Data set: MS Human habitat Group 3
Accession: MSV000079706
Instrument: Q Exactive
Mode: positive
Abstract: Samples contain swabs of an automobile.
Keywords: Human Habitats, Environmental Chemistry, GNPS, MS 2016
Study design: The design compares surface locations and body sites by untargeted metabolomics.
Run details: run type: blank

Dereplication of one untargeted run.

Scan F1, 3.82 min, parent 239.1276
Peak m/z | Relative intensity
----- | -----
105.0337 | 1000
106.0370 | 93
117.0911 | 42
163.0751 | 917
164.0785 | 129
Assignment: Likely formula C13H18O4 ([M+H]+, ion C13H19O4+). Likely class: Benzene and substituted derivatives. Estimated probability 0.97.

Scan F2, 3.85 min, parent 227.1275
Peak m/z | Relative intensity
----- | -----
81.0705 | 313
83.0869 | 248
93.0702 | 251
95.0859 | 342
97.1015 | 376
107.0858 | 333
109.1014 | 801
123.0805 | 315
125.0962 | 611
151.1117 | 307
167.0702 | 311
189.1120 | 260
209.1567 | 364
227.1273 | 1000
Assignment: Ion formula C12H19O4+; adduct and structure open. Possibly formed in the source. Estimated probability 1.00.

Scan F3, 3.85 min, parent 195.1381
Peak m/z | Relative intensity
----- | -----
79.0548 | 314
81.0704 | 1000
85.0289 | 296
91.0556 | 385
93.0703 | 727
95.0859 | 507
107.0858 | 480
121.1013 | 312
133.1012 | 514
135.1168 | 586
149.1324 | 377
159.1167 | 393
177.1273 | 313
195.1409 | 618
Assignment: Unassigned.

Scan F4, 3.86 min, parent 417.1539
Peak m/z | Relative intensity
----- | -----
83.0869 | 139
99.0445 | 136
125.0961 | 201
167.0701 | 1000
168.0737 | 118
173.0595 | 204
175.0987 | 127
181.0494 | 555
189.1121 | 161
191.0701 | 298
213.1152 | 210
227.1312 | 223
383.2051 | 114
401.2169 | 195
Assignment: Ion formula C22H25O8+; adduct and structure open. Likely class: Furanoid lignans. Estimated probability 0.99.
Structure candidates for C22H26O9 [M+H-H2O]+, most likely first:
- Ciwujiatone, COc1cc(C(=O)C2COC(c3cc(OC)c(O)c(OC)c3)C2CO)cc(OC)c1O 0.25
- other 0.75

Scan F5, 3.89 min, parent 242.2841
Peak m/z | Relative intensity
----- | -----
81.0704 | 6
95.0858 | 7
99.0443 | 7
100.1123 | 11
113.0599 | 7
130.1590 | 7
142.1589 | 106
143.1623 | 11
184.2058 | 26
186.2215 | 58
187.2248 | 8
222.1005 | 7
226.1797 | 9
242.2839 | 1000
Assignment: C16H36N, seen as [M]+; assigned to Tetrabutylammonium, CCCC[N+](CCCC)(CCCC)CCCC. Likely class: Organonitrogen compounds. Estimated probability 0.95.
Structure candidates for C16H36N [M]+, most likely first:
- Tetrabutylammonium, CCCC[N+](CCCC)(CCCC)CCCC 0.95
- other 0.05

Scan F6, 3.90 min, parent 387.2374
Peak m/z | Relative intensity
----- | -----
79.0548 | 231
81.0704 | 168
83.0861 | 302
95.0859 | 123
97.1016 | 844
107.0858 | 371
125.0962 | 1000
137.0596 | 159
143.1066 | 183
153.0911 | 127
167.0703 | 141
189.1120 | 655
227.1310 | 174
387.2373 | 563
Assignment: Ion formula C20H35O7+; adduct and structure open. Estimated probability 0.97.

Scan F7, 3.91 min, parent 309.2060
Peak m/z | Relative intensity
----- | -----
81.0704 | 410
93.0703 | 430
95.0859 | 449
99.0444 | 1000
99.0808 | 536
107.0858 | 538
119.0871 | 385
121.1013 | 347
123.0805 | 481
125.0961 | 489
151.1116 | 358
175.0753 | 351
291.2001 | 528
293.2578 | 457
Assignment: Ion formula C18H29O4+; adduct and structure open. Estimated probability 1.00.

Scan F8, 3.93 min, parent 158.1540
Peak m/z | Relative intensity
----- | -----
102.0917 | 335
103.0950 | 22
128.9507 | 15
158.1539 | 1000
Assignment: Likely formula C9H19NO ([M+H]+, ion C9H20NO+). Estimated probability 0.94.

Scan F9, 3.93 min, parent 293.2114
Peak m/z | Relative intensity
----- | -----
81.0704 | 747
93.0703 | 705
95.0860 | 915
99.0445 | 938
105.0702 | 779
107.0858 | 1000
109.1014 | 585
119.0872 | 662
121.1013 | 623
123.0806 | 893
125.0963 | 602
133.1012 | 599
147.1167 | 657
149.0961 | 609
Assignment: Ion formula C18H29O3+; adduct and structure open. Estimated probability 1.00.

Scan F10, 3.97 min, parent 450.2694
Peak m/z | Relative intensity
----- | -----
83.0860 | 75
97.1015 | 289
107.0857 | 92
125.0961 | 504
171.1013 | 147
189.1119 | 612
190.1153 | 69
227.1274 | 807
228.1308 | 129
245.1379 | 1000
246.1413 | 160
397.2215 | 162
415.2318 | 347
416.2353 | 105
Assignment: Ion formula probably C21H40NO9+.

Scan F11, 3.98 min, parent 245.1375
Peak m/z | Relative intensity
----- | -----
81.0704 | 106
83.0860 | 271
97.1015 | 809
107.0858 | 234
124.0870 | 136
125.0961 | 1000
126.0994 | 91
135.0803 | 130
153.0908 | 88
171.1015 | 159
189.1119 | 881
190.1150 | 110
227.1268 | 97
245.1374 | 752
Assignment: Level 3: related to the [M+H]+ ion of Diethyl 2-methyl-3-oxosuccinate, CCOC(=O)C(=O)C(C)C(=O)OCC, with +C3H6 (+42.0470 Da). Likely C12H20O5, observed as [M+H]+. The formula is firmer than the structure. May be an in-source fragment of F10.

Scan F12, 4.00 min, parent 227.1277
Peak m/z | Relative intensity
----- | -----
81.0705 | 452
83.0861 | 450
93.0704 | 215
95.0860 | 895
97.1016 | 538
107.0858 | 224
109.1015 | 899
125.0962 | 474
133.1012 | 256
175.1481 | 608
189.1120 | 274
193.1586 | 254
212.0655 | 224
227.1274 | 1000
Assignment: Ion formula C12H19O4+; adduct and structure open. Possibly formed in the source. Estimated probability 0.99.

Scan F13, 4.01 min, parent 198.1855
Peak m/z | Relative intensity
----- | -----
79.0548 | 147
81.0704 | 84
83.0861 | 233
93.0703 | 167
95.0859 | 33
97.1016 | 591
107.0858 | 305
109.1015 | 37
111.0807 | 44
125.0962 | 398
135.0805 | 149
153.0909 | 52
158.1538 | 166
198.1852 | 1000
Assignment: Ion formula C12H24NO+; adduct and structure open. Estimated probability 0.99.

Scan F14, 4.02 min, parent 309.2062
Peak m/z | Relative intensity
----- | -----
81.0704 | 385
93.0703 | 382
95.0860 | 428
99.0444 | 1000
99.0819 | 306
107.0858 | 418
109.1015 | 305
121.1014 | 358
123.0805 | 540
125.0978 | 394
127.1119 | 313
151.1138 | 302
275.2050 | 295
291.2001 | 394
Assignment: Ion formula C18H29O4+; adduct and structure open. Estimated probability 1.00.

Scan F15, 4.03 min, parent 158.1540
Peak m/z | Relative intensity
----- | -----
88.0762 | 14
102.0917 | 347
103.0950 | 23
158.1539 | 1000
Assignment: Likely formula C9H19NO ([M+H]+, ion C9H20NO+). Estimated probability 0.95.

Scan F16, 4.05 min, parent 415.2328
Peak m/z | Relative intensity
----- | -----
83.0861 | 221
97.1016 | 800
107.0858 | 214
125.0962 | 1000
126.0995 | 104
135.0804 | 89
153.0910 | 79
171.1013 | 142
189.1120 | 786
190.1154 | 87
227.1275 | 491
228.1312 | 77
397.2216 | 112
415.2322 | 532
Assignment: Ion formula C21H35O8+; adduct and structure open. Estimated probability 0.94.

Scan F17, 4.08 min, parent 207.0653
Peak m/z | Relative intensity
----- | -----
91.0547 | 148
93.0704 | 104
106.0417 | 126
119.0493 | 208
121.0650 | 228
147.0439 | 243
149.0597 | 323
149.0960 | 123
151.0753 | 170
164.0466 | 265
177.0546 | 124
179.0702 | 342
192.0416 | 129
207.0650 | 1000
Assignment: Ion formula C11H11O4+; adduct and structure open. Estimated probability 1.00.

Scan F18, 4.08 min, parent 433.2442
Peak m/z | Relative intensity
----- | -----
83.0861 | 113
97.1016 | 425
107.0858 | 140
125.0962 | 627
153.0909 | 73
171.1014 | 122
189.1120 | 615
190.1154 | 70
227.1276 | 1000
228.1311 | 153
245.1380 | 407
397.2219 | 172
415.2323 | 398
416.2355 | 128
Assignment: Ion formula probably C21H37O9+.

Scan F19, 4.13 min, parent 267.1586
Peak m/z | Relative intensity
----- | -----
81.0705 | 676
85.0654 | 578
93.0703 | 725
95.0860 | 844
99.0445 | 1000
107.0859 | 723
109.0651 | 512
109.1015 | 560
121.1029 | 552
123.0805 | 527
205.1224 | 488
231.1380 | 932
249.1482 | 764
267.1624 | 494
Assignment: Ion formula C15H23O4+; adduct and structure open. Estimated probability 1.00.

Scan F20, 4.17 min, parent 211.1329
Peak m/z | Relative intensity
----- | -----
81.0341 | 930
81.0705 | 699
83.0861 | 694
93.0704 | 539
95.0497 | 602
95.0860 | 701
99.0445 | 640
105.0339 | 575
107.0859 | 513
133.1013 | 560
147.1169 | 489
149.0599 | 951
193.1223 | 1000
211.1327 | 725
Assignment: Likely formula C12H18O3 ([M+H]+, ion C12H19O3+). Estimated probability 0.91.

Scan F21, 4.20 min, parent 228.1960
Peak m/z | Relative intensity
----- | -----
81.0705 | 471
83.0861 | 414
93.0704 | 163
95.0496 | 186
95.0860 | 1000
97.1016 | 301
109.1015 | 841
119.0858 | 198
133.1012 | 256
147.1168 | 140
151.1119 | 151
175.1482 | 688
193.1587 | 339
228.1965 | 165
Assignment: Ion formula C13H26NO2+; adduct and structure open. Likely class: Fatty Acyls. Estimated probability 1.00.

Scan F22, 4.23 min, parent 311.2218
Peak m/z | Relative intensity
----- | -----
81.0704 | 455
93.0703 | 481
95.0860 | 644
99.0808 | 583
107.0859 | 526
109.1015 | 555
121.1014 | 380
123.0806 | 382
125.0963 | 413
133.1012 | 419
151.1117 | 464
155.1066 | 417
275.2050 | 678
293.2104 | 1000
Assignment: Ion formula C18H31O4+; adduct and structure open. Estimated probability 1.00.

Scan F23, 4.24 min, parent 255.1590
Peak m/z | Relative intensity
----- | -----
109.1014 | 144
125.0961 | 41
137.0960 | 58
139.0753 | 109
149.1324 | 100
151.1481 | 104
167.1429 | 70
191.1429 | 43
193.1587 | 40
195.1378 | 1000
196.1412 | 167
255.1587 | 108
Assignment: Ion formula C14H23O4+; adduct and structure open. Estimated probability 0.99.

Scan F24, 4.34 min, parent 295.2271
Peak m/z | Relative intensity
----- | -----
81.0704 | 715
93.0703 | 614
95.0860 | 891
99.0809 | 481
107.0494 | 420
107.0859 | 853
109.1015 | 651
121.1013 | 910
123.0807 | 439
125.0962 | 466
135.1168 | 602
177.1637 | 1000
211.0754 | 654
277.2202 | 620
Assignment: Likely formula C18H30O3 ([M+H]+, ion C18H31O3+). Estimated probability 0.92.

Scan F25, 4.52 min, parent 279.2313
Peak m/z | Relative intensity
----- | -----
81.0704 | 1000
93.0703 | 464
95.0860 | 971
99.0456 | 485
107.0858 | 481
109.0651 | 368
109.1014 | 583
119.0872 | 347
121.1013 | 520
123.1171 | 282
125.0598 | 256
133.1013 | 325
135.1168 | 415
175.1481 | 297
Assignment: C18H30O2, [M+H]+: FA 18:3 or an isomer (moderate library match). Belongs to fatty acid.

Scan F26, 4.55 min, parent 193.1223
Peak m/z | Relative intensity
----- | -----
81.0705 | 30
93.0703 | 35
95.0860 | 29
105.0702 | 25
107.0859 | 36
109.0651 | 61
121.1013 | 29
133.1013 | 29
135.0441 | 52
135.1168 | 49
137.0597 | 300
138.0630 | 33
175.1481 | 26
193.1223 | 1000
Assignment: Ion formula C12H17O2+; adduct and structure open. Estimated probability 1.00.

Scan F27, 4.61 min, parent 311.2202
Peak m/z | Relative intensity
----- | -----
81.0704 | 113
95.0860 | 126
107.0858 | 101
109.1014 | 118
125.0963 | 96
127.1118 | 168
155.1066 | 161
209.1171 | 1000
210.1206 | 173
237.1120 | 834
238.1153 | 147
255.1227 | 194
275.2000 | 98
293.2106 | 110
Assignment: Ion formula C18H31O4+; adduct and structure open. Estimated probability 0.99.

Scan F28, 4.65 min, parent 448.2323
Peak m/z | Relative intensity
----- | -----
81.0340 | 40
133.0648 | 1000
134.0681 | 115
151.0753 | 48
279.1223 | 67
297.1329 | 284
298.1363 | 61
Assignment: Likely formula C24H30O7 ([M+NH4]+, ion C24H34NO7+). Likely class: Benzene and substituted derivatives. Estimated probability 0.90.

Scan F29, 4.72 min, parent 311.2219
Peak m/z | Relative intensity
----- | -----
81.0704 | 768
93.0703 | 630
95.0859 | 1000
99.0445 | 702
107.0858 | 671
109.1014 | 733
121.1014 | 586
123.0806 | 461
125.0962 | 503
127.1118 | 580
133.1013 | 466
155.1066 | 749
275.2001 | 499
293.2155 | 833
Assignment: Ion formula C18H31O4+; adduct and structure open. Estimated probability 1.00.

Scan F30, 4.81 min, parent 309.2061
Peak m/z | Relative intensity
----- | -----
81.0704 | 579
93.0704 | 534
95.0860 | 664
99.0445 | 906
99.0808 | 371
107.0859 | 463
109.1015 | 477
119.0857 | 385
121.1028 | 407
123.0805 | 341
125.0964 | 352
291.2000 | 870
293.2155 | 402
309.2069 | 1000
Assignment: Ion formula C18H29O4+; adduct and structure open. Estimated probability 1.00.

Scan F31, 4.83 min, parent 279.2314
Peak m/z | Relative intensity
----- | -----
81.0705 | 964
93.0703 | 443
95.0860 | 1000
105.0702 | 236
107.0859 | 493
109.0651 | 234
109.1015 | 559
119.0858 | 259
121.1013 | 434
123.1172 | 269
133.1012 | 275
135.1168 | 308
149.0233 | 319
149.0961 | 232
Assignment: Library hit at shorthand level: FA 18:3 | C18H30O2 | [M+H]+. Double-bond position and branching are not determined. Class: fatty acid.

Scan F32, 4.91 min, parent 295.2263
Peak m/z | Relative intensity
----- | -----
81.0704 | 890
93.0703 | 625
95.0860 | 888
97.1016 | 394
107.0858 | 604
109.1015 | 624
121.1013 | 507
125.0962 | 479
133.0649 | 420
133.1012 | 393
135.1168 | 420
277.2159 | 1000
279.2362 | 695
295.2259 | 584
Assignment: Ion formula C18H31O3+; adduct and structure open. Estimated probability 1.00.

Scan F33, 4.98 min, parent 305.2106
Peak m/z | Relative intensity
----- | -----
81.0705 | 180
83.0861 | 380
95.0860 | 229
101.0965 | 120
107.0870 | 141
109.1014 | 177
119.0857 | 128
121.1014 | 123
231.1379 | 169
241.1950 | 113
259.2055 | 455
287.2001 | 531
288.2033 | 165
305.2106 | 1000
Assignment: Likely formula C19H28O3 ([M+H]+, ion C19H29O3+). Estimated probability 0.87.
